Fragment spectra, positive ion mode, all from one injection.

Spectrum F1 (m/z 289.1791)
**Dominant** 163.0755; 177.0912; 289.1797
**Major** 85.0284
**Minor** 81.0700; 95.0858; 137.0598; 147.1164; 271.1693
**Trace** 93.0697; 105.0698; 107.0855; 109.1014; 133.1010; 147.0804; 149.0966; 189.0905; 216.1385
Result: Peaks explained: 177.0912 C11H13O2+, 163.0755 C10H11O2+, 85.0284 C4H5O2+. Ion formula C18H25O3+; adduct and structure open. Estimated probability 1.00. Elutes at 235 s.

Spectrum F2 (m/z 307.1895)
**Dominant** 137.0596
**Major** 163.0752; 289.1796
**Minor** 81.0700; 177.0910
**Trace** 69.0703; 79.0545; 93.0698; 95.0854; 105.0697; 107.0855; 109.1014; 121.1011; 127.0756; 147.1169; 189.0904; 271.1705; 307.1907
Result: Ion formula C18H27O4+; adduct and structure open. Estimated probability 0.99. Elutes at 235 s.

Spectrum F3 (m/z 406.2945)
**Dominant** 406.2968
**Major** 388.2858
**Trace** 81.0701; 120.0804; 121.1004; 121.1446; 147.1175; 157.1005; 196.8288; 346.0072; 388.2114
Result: Peaks explained: 388.2858 C24H38NO3+, 81.0701 C6H9+. Ion C24H40NO4+, likely [M+H]+ of C24H39NO4; structure open. Estimated probability 0.92. Elutes at 232 s.
Possible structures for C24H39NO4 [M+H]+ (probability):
- CCCCCC(O)C=CC1C(O)CC2C1CC1CCCC(C(=O)O)(C3CCC3)N12: 14%
- CC12CCC3C(CCC4CC(=O)C(=CN(CCO)CCO)CC43C)C1CCC2O: 8%
- CC(CCC(=O)O)C1CCC2C3C(=NO)CC4CC(O)CCC4(C)C3CCC12C: 4%
- CC(CCC(=O)O)C1CCC2C3NC(=O)CC4CC(O)CCC4(C)C3CCC12C: 3%
- other: 71%

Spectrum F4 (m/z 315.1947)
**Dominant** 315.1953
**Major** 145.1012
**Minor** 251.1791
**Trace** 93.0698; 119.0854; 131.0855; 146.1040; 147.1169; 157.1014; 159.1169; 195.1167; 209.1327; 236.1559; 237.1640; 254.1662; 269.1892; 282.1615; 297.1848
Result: Ion formula C20H27O3+; adduct and structure open. Class: Prenol lipids. Estimated probability 1.00. Elutes at 233 s.

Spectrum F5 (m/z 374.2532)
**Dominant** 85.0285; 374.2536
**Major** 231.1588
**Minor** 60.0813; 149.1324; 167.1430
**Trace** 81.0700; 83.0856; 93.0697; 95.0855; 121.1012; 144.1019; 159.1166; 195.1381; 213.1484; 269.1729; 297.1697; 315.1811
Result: Fragments are those of a acylcarnitine. Mass fits CAR 12:1;O2, C19H35NO6, as [M+H]+. Elutes at 230 s.

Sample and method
Source: Mus musculus
Mass spectrometer: Q Exactive
Run details: latitude and longitude as deposited: 40.10 N, 107.25 W; treatment: heat-killed Mycobacterium vaccae immunization (vs vehicle); strain: C57BL/6N; time: day 48; setting: normal light:dark cycle; material: feces; social defeat: SHC; method: C18 reverse phase, positive mode, Q Exactive
Dataset: ONR Primary - Stool
Tags: GNPS, stool, sleep, metabolomics
Accession: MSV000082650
